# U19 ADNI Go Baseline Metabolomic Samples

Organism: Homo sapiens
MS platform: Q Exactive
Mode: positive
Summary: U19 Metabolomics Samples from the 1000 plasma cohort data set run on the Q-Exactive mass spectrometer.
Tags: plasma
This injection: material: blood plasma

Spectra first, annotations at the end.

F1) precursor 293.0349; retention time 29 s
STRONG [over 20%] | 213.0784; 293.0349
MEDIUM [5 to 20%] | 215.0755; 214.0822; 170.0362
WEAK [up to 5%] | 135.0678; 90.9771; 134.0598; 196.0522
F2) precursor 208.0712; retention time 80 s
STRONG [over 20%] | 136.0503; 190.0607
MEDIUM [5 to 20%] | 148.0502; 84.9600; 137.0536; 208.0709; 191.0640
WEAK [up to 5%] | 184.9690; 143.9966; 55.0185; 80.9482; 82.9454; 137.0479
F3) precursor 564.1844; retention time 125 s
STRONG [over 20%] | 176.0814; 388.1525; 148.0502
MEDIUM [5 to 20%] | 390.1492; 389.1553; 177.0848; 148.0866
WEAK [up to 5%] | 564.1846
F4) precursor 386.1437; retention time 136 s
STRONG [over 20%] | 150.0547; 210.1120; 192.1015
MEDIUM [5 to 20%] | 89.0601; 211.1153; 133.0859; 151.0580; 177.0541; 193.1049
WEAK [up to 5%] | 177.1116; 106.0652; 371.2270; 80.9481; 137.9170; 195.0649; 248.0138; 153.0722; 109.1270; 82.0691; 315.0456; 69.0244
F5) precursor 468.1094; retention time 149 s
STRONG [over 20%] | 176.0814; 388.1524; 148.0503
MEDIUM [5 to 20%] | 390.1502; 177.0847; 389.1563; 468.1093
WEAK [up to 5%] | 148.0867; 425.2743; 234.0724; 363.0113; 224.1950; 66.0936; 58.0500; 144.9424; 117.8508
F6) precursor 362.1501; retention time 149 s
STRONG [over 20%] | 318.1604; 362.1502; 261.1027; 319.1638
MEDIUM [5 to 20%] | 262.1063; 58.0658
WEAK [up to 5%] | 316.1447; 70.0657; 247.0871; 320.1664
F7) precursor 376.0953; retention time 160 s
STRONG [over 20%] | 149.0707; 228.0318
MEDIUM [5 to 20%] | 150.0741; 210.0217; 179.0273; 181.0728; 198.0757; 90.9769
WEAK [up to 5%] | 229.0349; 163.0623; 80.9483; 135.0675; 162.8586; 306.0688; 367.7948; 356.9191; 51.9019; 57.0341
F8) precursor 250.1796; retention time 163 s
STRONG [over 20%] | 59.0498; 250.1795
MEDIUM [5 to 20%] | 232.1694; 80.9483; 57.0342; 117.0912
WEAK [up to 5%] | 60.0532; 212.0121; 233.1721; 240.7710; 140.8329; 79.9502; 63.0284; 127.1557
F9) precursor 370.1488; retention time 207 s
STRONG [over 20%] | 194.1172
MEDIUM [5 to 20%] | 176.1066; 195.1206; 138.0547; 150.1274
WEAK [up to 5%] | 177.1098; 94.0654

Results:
F1 (293.0349): C10H14ClN2O4S+; most likely C10H13ClN2O4S as [M+H]+. No structure assigned. Class: Diazinanes.
Peak assignments: 293.0349: C10H14ClN2O4S+ (precursor); 213.0784: C10H14ClN2O+; 170.0362: C8H9ClNO+
Possible structures for C10H13ClN2O4S [M+H]+ (probability): O=S(=O)(O)Oc1cc(N2CCNCC2)ccc1Cl (in silico), p=0.09; O=S(=O)(O)Oc1ccc(N2CCNCC2)cc1Cl (in silico), p=0.09; not listed, p=0.82
F2 (208.0712): C9H10N3O3+; most likely C9H9N3O3 as [M+H]+. No structure assigned.
Peak assignments: 208.0709: C9H10N3O3+ (precursor); 190.0607: C9H8N3O2+; 148.0502: C7H6N3O+; 136.0503: C6H6N3O+
Possible structures for C9H9N3O3 [M+H]+ (probability): triazolopropionic acid, O=C(O)CCn1nc2ccccn2c1=O, p=0.45; not listed, p=0.55
F3 (564.1844): C25H31ClN5O8+; most likely C25H30ClN5O8 as [M+H]+. No structure assigned. Class: Diazinanes. (p = 0.98).
Peak assignments: 564.1846: C25H31ClN5O8+ (precursor); 390.1492: C24H23ClN2O+•; 176.0814: C9H10N3O+; 148.0866: C8H10N3+; 148.0502: C7H6N3O+
Possible structures for C25H30ClN5O8 [M+H]+ (probability): O=C(O)C1OC(Oc2ccc(N3CCN(CCCn4nc5ccccn5c4=O)CC3)cc2Cl)C(O)C(O)C1O (in silico), p=0.21; not listed, p=0.79
F4 (386.1437): The ion is C17H24NO9+. (p = 0.92).
Peak assignments: 210.1120: C11H16NO3+; 192.1015: C11H14NO2+; 177.1116: C8H17O4+; 177.0541: C10H9O3+; 150.0547: C8H8NO2+; 133.0859: C6H13O3+; 89.0601: C4H9O2+
F5 (468.1094): C19H23ClN5O5S+; most likely C19H22ClN5O5S as [M+H]+. No structure assigned. Class: Diazinanes. (p = 0.97).
Peak assignments: 468.1093: C19H23ClN5O5S+ (precursor); 388.1524: C19H23ClN5O2+; 176.0814: C9H10N3O+; 148.0503: C7H6N3O+
Possible structures for C19H22ClN5O5S [M+H]+ (probability): O=c1n(CCCN2CCN(c3ccc(OS(=O)(=O)O)c(Cl)c3)CC2)nc2ccccn12 (in silico), p=0.14; O=c1n(CCCN2CCN(c3ccc(Cl)c(OS(=O)(=O)O)c3)CC2)nc2ccccn12 (in silico), p=0.08; not listed, p=0.78
F6 (362.1501): Putatively Levofloxacin (C18H20FN3O4, [M+H]+): O=c1c(C(=O)O)cn2c3c(c(N4CCN(C)CC4)c(F)cc13)OCC2C.
Peak assignments: 362.1502: C18H21FN3O4+ (precursor); 318.1604: C17H21FN3O2+; 316.1447: C17H19FN3O2+; 70.0657: C4H8N+; 58.0658: C3H8N+
F7 (376.0953): [M+H]+ of C17H17N3O5S; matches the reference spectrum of COc1ccc2[nH]c(S(=O)Cc3ncc(C(=O)O)c(OC)c3C)nc2c1.
Peak assignments: 228.0318: C9H10NO4S+ from *S(=O)Cc1ncc(C(=O)O)c(OC)c1C; 210.0217: C9H8NO3S+; 198.0757: C9H12NO4+; 179.0273: C8H7N2OS+; 149.0707: C8H9N2O+ from *c1nc2cc(OC)ccc2[nH]1
F8 (250.1796): The ion is C15H24NO2+.
Peak assignments: 250.1795: C15H24NO2+ (precursor); 232.1694: C15H22NO+; 117.0912: C6H13O2+; 59.0498: C3H7O+; 57.0342: C3H5O+
F9 (370.1488): C17H24NO8+; most likely C17H23NO8 as [M+H]+. No structure assigned. Class: Organooxygen compounds. (p = 0.96).
Peak assignments: 194.1172: C11H16NO2+; 176.1066: C11H14NO+; 150.1274: C10H16N+; 138.0547: C7H8NO2+
Possible structures for C17H23NO8 [M+H]+ (probability): CCCCNc1ccc(C(=O)OC2OC(C(=O)O)C(O)C(O)C2O)cc1 (in silico), p=0.14; CCCCN(C(=O)OC1OC(C(=O)O)C(O)C(O)C1O)c1ccccc1 (in silico), p=0.03; not listed, p=0.83
